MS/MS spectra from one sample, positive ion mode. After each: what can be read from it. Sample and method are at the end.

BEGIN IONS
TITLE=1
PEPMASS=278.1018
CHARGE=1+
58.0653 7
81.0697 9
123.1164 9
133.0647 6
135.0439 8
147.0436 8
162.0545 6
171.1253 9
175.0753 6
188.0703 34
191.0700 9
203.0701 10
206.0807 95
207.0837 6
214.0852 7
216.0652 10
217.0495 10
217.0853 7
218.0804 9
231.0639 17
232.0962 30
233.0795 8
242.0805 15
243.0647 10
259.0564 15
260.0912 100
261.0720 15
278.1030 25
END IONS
The ion is C14H16NO5+. Observed at 3.1 min.
Peak assignments: 278.1030 C14H16NO5+ precursor; 260.0912 C14H14NO4+ (loss of H2O); 243.0647 C14H11O4+ (loss of H2O + NH3); 242.0805 C14H12NO3+ (loss of 2 H2O); 233.0795 C13H13O4+ (loss of CH3NO); 232.0962 C13H14NO3+ (loss of CH2O2); 231.0639 C13H11O4+ (loss of CH5NO); 218.0804 C12H12NO3+ (loss of C2H4O2); 217.0853 C13H13O3+ (loss of CH3NO2); 217.0495 C12H9O4+ (loss of C2H7NO); 216.0652 C12H10NO3+ (loss of C2H6O2); 214.0852 C13H12NO2+ (loss of CH2O2 + H2O); 206.0807 C11H12NO3+ (loss of C3H4O2); 203.0701 C12H11O3+ (loss of C2H5NO2); 191.0700 C11H11O3+ (loss of C3H5NO2); 188.0703 C11H10NO2+ (loss of C3H6O3); 175.0753 C11H11O2+ (loss of C3H5NO3); 162.0545 C9H8NO2+ (loss of C5H8O3); 147.0436 C9H7O2+ (loss of C5H9NO3); 135.0439 C8H7O2+ (loss of C6H9NO3); 133.0647 C9H9O+ (loss of C5H7NO4); 81.0697 C6H9+ (loss of C8H7NO5); 58.0653 C3H8N+

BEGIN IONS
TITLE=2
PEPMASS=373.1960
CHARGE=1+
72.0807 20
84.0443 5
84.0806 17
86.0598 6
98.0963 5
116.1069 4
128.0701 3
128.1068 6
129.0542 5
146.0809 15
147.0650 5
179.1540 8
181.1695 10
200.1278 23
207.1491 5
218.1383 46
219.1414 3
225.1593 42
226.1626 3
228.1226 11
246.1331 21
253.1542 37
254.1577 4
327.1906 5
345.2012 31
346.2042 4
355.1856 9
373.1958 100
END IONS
C17H29N2O7+; most likely C17H28N2O7 as [M+H]+. No structure assigned. Observed at 3.1 min.
Peak assignments: 373.1958 C17H29N2O7+ precursor; 355.1856 C17H27N2O6+ (loss of H2O); 345.2012 C16H29N2O6+ (loss of CO); 327.1906 C16H27N2O5+ (loss of CH2O2); 253.1542 C13H21N2O3+ (loss of C4H8O4); 246.1331 C11H20NO5+ (loss of C6H9NO2); 228.1226 C11H18NO4+ (loss of C6H11NO3); 225.1593 C12H21N2O2+ (loss of C5H8O5); 218.1383 C10H20NO4+ (loss of C7H9NO3); 207.1491 C12H19N2O+ (loss of C5H10O6); 200.1278 C10H18NO3+ (loss of C7H11NO4); 181.1695 C11H21N2+ (loss of C6H8O7); 179.1540 C11H19N2+ (loss of C6H10O7); 147.0650 C6H11O4+; 146.0809 C6H12NO3+; 129.0542 C6H9O3+; 128.1068 C7H14NO+; 128.0701 C6H10NO2+; 116.1069 C6H14NO+; 98.0963 C6H12N+; 86.0598 C4H8NO+; 84.0806 C5H10N+; 84.0443 C4H6NO+; 72.0807 C4H10N+

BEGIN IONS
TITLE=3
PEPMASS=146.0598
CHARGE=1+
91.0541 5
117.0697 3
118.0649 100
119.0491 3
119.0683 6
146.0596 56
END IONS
The ion is C9H8NO+. Observed at 3.1 min.
Peak assignments: 146.0596 C9H8NO+ precursor; 118.0649 C8H8N+ (loss of CO); 91.0541 C7H7+ (loss of C2HNO)

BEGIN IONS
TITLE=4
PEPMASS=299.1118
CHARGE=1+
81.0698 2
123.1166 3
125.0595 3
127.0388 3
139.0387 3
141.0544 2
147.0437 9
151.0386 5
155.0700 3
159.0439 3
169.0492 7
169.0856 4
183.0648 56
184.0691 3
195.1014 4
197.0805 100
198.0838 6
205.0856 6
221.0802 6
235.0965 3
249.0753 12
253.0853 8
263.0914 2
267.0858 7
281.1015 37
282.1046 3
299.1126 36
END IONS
The ion is C14H19O7+. Observed at 3.1 min.
Peak assignments: 299.1126 C14H19O7+ precursor; 281.1015 C14H17O6+ (loss of H2O); 267.0858 C13H15O6+ (loss of CH4O); 249.0753 C13H13O5+ (loss of CH6O2); 221.0802 C12H13O4+ (loss of C2H6O3); 205.0856 C12H13O3+ (loss of C2H6O4); 197.0805 C10H13O4+ (loss of C4H6O3); 183.0648 C9H11O4+ (loss of C5H8O3); 169.0856 C9H13O3+ (loss of C5H6O4); 169.0492 C8H9O4+ (loss of C6H10O3); 151.0386 C8H7O3+ (loss of C6H12O4); 147.0437 C9H7O2+ (loss of C5H12O5)

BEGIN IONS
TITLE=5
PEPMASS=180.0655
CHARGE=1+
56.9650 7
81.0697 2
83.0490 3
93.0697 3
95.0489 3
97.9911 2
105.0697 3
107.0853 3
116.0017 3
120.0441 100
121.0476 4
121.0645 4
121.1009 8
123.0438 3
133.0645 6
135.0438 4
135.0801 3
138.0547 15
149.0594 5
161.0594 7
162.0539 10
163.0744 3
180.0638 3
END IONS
C9H10NO3+; most likely C9H9NO3 as [M+H]+. No structure assigned. Observed at 3.1 min.
Possible structures for C9H9NO3 [M+H]+ (probability): N-Acetylanthranilic acid, CC(=O)Nc1ccccc1C(=O)O (0.52); 1-(3-hydroxy-3H-2,1-benzoxazol-1-yl)ethanone, CC(=O)N1OC(O)c2ccccc21 (0.07); something else (0.41)
Peak assignments: 180.0638 C9H10NO3+ precursor; 162.0539 C9H8NO2+ (loss of H2O); 138.0547 C7H8NO2+ (loss of C2H2O); 135.0438 C8H7O2+ (loss of CH3NO); 121.0645 C8H9O+ (loss of CHNO2); 120.0441 C7H6NO+ (loss of C2H4O2)

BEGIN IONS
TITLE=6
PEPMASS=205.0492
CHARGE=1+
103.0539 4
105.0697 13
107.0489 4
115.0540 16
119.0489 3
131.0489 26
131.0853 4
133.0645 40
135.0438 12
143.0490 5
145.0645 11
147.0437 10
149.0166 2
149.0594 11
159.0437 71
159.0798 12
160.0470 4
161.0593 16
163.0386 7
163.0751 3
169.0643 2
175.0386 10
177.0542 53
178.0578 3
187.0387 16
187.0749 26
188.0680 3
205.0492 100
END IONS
The ion is C11H9O4+. Observed at 3.1 min.
Peak assignments: 205.0492 C11H9O4+ precursor; 187.0387 C11H7O3+ (loss of H2O); 177.0542 C10H9O3+ (loss of CO); 175.0386 C10H7O3+ (loss of CH2O); 163.0386 C9H7O3+ (loss of C2H2O); 161.0593 C10H9O2+ (loss of CO2); 159.0437 C10H7O2+ (loss of CH2O2); 149.0594 C9H9O2+ (loss of C2O2); 147.0437 C9H7O2+ (loss of C2H2O2); 143.0490 C10H7O+ (loss of CH2O3); 135.0438 C8H7O2+ (loss of C3H2O2); 133.0645 C9H9O+ (loss of C2O3); 131.0489 C9H7O+ (loss of C2H2O3); 119.0489 C8H7O+ (loss of C3H2O3); 115.0540 C9H7+ (loss of C2H2O4); 107.0489 C7H7O+ (loss of C4H2O3); 105.0697 C8H9+ (loss of C3O4); 103.0539 C8H7+ (loss of C3H2O4)

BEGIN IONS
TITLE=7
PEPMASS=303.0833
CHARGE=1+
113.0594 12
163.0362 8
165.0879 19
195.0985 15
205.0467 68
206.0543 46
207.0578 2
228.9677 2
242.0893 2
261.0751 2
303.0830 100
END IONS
C14H16NaO6+; most likely C14H16O6 as [M+Na]+. No structure assigned. Observed at 3.2 min.
Possible structures for C14H16O6 [M+Na]+ (probability): COc1cc(C(C)(O)C2OC(=O)C=C2C)oc(=O)c1C (in silico) (0.14); COC1=CC(=O)OC2(C)C1C1C(OC)=CC(=O)OC12C (0.04); something else (0.82)
Peak assignments: 303.0830 C14H16NaO6+ precursor; 206.0543 C9H11NaO4+•; 205.0467 C9H10NaO4+ (loss of C5H6O2); 163.0362 C7H8NaO3+ (loss of C7H8O3); 113.0594 C6H9O2+ (loss of C8H7NaO4)

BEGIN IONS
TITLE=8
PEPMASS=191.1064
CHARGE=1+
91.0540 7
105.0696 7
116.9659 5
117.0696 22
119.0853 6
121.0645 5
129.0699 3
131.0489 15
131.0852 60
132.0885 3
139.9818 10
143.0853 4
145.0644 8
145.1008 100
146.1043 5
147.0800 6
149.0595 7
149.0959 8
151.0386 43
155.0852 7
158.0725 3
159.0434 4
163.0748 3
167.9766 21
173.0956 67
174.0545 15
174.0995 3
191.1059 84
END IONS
The ion is C12H15O2+. Observed at 3.2 min.
Peak assignments: 191.1059 C12H15O2+ precursor; 173.0956 C12H13O+ (loss of H2O); 155.0852 C12H11+ (loss of 2 H2O); 149.0959 C10H13O+ (loss of C2H2O); 149.0595 C9H9O2+ (loss of C3H6); 147.0800 C10H11O+ (loss of C2H4O); 145.1008 C11H13+ (loss of CH2O2); 145.0644 C10H9O+ (loss of C2H6O); 131.0852 C10H11+ (loss of C2H4O2); 131.0489 C9H7O+ (loss of C3H8O); 121.0645 C8H9O+ (loss of C4H6O); 119.0853 C9H11+ (loss of C3H4O2); 117.0696 C9H9+ (loss of C3H6O2); 105.0696 C8H9+ (loss of C4H6O2); 91.0540 C7H7+ (loss of C5H8O2)

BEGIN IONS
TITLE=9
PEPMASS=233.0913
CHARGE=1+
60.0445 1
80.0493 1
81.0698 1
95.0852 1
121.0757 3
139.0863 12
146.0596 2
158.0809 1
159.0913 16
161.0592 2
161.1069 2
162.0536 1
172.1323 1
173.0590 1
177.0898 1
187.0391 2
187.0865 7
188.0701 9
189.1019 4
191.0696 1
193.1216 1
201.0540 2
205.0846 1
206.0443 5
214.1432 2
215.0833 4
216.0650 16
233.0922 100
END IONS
C12H13N2O3+; most likely C12H12N2O3 as [M+H]+. No structure assigned. Observed at 3.2 min.
Peak assignments: 233.0922 C12H13N2O3+ precursor; 216.0650 C12H10NO3+ (loss of NH3); 191.0696 C11H11O3+ (loss of CH2N2); 189.1019 C11H13N2O+ (loss of CO2); 188.0701 C11H10NO2+ (loss of CH3NO); 187.0865 C11H11N2O+ (loss of CH2O2); 187.0391 C11H7O3+ (loss of CH6N2); 177.0898 C11H13O2+ (loss of CN2O); 173.0590 C11H9O2+ (loss of CH4N2O); 161.1069 C10H13N2+ (loss of C2O3); 161.0592 C10H9O2+ (loss of C2H4N2O); 159.0913 C10H11N2+ (loss of C2H2O3); 146.0596 C9H8NO+ (loss of C3H5NO2); 121.0757 C7H9N2+ (loss of C5H4O3); 81.0698 C6H9+ (loss of C6H4N2O3); 80.0493 C5H6N+ (loss of C7H7NO3); 60.0445 C2H6NO+ (loss of C10H7NO2)

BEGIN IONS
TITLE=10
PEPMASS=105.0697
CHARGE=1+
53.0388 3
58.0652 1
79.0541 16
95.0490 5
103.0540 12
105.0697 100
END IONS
The ion is C8H9+. Observed at 3.2 min.
Peak assignments: 105.0697 C8H9+ precursor; 79.0541 C6H7+ (loss of C2H2); 53.0388 C4H5+ (loss of C4H4)

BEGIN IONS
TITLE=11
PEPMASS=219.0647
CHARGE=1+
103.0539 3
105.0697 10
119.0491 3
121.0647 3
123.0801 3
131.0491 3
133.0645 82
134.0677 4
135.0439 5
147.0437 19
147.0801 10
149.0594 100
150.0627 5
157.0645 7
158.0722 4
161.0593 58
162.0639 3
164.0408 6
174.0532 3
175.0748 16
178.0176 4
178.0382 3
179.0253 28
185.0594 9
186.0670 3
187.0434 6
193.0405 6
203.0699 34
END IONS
The ion is C12H11O4+. Observed at 3.2 min.
Peak assignments: 175.0748 C11H11O2+ (loss of CO2); 161.0593 C10H9O2+ (loss of C2H2O2); 157.0645 C11H9O+ (loss of CH2O3); 149.0594 C9H9O2+ (loss of C3H2O2); 147.0801 C10H11O+ (loss of C2O3); 147.0437 C9H7O2+ (loss of C3H4O2); 135.0439 C8H7O2+ (loss of C4H4O2); 133.0645 C9H9O+ (loss of C3H2O3); 105.0697 C8H9+ (loss of C4H2O4)

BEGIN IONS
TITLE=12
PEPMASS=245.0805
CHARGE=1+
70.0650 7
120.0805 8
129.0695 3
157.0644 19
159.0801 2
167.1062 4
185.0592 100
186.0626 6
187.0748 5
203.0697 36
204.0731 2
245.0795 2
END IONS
The ion is C14H13O4+. Observed at 3.2 min.
Peak assignments: 245.0795 C14H13O4+ precursor; 203.0697 C12H11O3+ (loss of C2H2O); 187.0748 C12H11O2+ (loss of C2H2O2); 185.0592 C12H9O2+ (loss of C2H4O2); 157.0644 C11H9O+ (loss of C3H4O3)

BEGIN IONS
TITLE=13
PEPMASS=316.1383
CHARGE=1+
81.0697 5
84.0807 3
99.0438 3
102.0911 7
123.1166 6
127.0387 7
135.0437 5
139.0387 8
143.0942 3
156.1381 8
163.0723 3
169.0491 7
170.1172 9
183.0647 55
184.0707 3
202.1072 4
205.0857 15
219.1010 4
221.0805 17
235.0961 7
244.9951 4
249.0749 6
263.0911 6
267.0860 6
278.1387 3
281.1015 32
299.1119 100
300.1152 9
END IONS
The ion is C14H22NO7+. Observed at 3.2 min.
Peak assignments: 299.1119 C14H19O7+ (loss of NH3); 281.1015 C14H17O6+ (loss of H2O + NH3); 267.0860 C13H15O6+ (loss of CH7NO); 263.0911 C14H15O5+ (loss of 2 H2O + NH3); 249.0749 C13H13O5+ (loss of CH9NO2); 235.0961 C13H15O4+ (loss of CH7NO3); 221.0805 C12H13O4+ (loss of C2H9NO3); 219.1010 C13H15O3+ (loss of CH7NO4); 205.0857 C12H13O3+ (loss of C2H9NO4); 202.1072 C9H16NO4+ (loss of C5H6O3); 183.0647 C9H11O4+ (loss of C5H11NO3); 170.1172 C9H16NO2+ (loss of C5H6O5); 169.0491 C8H9O4+ (loss of C6H13NO3); 156.1381 C9H18NO+ (loss of C5H4O6); 139.0387 C7H7O3+ (loss of C7H15NO4); 135.0437 C8H7O2+ (loss of C6H15NO5); 127.0387 C6H7O3+ (loss of C8H15NO4); 123.1166 C9H15+ (loss of C5H7NO7); 81.0697 C6H9+

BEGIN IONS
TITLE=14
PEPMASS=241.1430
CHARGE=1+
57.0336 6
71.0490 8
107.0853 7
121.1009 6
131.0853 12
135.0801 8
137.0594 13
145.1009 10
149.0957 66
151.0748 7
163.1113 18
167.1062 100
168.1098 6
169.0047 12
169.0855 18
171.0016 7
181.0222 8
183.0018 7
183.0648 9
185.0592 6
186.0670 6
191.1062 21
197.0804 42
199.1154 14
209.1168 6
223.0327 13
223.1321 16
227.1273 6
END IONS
C13H21O4+; most likely C13H20O4 as [M+H]+. No structure assigned. Observed at 3.2 min.
Peak assignments: 227.1273 C12H19O4+ (loss of CH2); 223.1321 C13H19O3+ (loss of H2O); 209.1168 C12H17O3+ (loss of CH4O); 197.0804 C10H13O4+ (loss of C3H8); 191.1062 C12H15O2+ (loss of CH6O2); 183.0648 C9H11O4+ (loss of C4H10); 169.0855 C9H13O3+ (loss of C4H8O); 167.1062 C10H15O2+ (loss of C3H6O2); 163.1113 C11H15O+ (loss of C2H6O3); 151.0748 C9H11O2+ (loss of C4H10O2); 149.0957 C10H13O+ (loss of C3H8O3); 145.1009 C11H13+ (loss of C2H8O4); 137.0594 C8H9O2+ (loss of C5H12O2); 135.0801 C9H11O+ (loss of C4H10O3); 131.0853 C10H11+ (loss of C3H10O4); 121.1009 C9H13+ (loss of C4H8O4); 107.0853 C8H11+ (loss of C5H10O4); 71.0490 C4H7O+ (loss of C9H14O3); 57.0336 C3H5O+ (loss of C10H16O3)

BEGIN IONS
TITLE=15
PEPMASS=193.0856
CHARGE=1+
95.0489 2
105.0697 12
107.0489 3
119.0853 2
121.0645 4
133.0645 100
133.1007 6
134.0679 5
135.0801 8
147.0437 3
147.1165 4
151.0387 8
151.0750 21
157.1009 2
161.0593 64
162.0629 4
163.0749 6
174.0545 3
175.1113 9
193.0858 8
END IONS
The ion is C11H13O3+. Observed at 3.2 min.
Peak assignments: 193.0858 C11H13O3+ precursor; 163.0749 C10H11O2+ (loss of CH2O); 161.0593 C10H9O2+ (loss of CH4O); 151.0750 C9H11O2+ (loss of C2H2O); 151.0387 C8H7O3+ (loss of C3H6); 135.0801 C9H11O+ (loss of C2H2O2); 133.0645 C9H9O+ (loss of C2H4O2); 121.0645 C8H9O+ (loss of C3H4O2); 105.0697 C8H9+ (loss of C3H4O3)

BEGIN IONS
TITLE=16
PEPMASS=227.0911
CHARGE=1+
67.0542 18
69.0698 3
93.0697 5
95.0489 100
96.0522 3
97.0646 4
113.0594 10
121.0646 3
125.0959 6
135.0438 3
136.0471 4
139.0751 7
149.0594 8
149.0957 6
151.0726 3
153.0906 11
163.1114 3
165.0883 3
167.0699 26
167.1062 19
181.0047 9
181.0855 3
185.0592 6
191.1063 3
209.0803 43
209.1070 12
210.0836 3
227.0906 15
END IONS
C11H15O5+; most likely C11H14O5 as [M+H]+. No structure assigned. Observed at 3.3 min.
Peak assignments: 227.0906 C11H15O5+ precursor; 209.0803 C11H13O4+ (loss of H2O); 167.0699 C9H11O3+ (loss of C2H4O2); 153.0906 C9H13O2+ (loss of C2H2O3); 149.0957 C10H13O+ (loss of CH2O4); 149.0594 C9H9O2+ (loss of C2H6O3); 139.0751 C8H11O2+ (loss of C3H4O3); 125.0959 C8H13O+ (loss of C3H2O4); 113.0594 C6H9O2+ (loss of C5H6O3); 97.0646 C6H9O+ (loss of C5H6O4); 95.0489 C6H7O+ (loss of C5H8O4); 93.0697 C7H9+ (loss of C4H6O5); 67.0542 C5H7+ (loss of C6H8O5)

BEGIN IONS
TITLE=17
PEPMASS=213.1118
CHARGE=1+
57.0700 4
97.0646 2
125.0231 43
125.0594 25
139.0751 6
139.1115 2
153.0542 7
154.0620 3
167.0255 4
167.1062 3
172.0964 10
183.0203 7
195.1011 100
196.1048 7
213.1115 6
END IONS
C11H17O4+; most likely C11H16O4 as [M+H]+. No structure assigned. Observed at 3.3 min.
Peak assignments: 213.1115 C11H17O4+ precursor; 195.1011 C11H15O3+ (loss of H2O); 153.0542 C8H9O3+ (loss of C3H8O); 139.0751 C8H11O2+ (loss of C3H6O2); 125.0594 C7H9O2+ (loss of C4H8O2); 125.0231 C6H5O3+ (loss of C5H12O)

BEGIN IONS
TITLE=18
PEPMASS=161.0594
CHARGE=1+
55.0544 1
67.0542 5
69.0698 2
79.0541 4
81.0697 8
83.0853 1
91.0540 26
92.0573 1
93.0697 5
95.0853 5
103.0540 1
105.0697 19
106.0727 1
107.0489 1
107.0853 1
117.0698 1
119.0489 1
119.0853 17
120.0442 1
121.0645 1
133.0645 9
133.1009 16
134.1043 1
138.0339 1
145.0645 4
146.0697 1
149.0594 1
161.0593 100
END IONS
The ion is C10H9O2+. May be an in-source fragment of scan 15. Observed at 3.3 min.
Peak assignments: 161.0593 C10H9O2+ precursor; 133.0645 C9H9O+ (loss of CO); 105.0697 C8H9+ (loss of C2O2); 103.0540 C8H7+ (loss of C2H2O2); 91.0540 C7H7+ (loss of C3H2O2); 79.0541 C6H7+ (loss of C4H2O2)

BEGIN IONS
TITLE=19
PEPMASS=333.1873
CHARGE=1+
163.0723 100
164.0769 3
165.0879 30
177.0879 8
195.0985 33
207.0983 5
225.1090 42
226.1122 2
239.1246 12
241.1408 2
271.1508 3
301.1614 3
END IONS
C12H25N6O5+; most likely C12H24N6O5 as [M+H]+. No structure assigned. Observed at 3.3 min.
Possible structures for C12H24N6O5 [M+H]+ (probability): COCN(COC)c1nc(NCO)nc(N(COC)COC)n1 (0.47); COCNc1nc(N(CO)COC)nc(N(COC)COC)n1 (0.30); something else (0.23)
Peak assignments: 239.1246 C9H15N6O2+ (loss of C3H10O3); 177.0879 C7H9N6+ (loss of C5H16O5); 165.0879 C6H9N6+ (loss of C6H16O5); 163.0723 C6H7N6+ (loss of C6H18O5)

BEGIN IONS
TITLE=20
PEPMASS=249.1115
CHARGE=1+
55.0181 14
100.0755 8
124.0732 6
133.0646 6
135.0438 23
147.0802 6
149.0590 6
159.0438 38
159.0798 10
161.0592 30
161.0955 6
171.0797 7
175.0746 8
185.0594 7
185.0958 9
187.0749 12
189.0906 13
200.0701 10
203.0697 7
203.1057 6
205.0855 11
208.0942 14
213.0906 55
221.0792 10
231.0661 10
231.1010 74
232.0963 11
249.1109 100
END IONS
C14H17O4+; most likely C14H16O4 as [M+H]+. No structure assigned. Observed at 3.3 min.
Peak assignments: 249.1109 C14H17O4+ precursor; 231.1010 C14H15O3+ (loss of H2O); 213.0906 C14H13O2+ (loss of 2 H2O); 205.0855 C12H13O3+ (loss of C2H4O); 203.1057 C13H15O2+ (loss of CH2O2); 203.0697 C12H11O3+ (loss of C2H6O); 189.0906 C12H13O2+ (loss of C2H4O2); 187.0749 C12H11O2+ (loss of C2H6O2); 185.0958 C13H13O+ (loss of CH2O2 + H2O); 185.0594 C12H9O2+ (loss of C2H8O2); 175.0746 C11H11O2+ (loss of C3H6O2); 171.0797 C12H11O+ (loss of C2H6O3); 161.0955 C11H13O+ (loss of C3H4O3); 161.0592 C10H9O2+ (loss of C4H8O2); 159.0798 C11H11O+ (loss of C3H6O3); 159.0438 C10H7O2+ (loss of C4H10O2); 149.0590 C9H9O2+ (loss of C5H8O2); 147.0802 C10H11O+ (loss of C4H6O3); 135.0438 C8H7O2+ (loss of C6H10O2); 133.0646 C9H9O+ (loss of C5H8O3); 55.0181 C3H3O+ (loss of C11H14O3)

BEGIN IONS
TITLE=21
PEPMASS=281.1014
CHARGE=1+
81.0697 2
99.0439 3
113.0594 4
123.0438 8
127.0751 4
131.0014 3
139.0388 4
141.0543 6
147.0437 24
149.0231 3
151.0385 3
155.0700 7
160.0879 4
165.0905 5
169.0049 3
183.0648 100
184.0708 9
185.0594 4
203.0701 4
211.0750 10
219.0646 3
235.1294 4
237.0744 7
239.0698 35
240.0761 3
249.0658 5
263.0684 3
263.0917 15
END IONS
C14H17O6+; most likely C14H16O6 as [M+H]+. No structure assigned. Observed at 3.4 min.
Peak assignments: 263.0917 C14H15O5+ (loss of H2O); 237.0744 C12H13O5+ (loss of C2H4O); 203.0701 C12H11O3+ (loss of C2H6O3); 183.0648 C9H11O4+ (loss of C5H6O2); 165.0905 C10H13O2+ (loss of C4H4O4); 155.0700 C8H11O3+ (loss of C6H6O3); 147.0437 C9H7O2+ (loss of C5H10O4); 141.0543 C7H9O3+ (loss of C7H8O3); 123.0438 C7H7O2+ (loss of C7H10O4)

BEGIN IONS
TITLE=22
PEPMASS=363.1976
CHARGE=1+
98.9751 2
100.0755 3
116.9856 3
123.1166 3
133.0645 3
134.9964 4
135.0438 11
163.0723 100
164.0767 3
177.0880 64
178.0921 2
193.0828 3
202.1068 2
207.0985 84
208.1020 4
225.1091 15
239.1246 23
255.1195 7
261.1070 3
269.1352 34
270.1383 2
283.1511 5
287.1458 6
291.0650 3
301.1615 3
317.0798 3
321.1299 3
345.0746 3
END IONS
C13H27N6O6+; most likely C13H26N6O6 as [M+H]+. No structure assigned. Likely class: Organonitrogen compounds. Observed at 3.4 min.
Possible structures for C13H26N6O6 [M+H]+ (probability): COCN(CO)c1nc(N(CO)COC)nc(N(COC)COC)n1 (0.46); COCN(COC)c1nc(N(CO)CO)nc(N(COC)COC)n1 (0.23); something else (0.31)
Peak assignments: 287.1458 C10H19N6O4+ (loss of C3H8O2); 283.1511 C11H19N6O3+ (loss of C2H8O3); 269.1352 C10H17N6O3+ (loss of C3H10O3); 177.0880 C7H9N6+ (loss of C6H18O6); 163.0723 C6H7N6+; 135.0438 C8H7O2+

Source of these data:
Sample origin: Alternaria
Acquired on: Q Exactive
Sample: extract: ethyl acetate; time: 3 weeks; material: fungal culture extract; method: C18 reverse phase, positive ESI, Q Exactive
Project: Chemical and Genetic Fungal Diversity
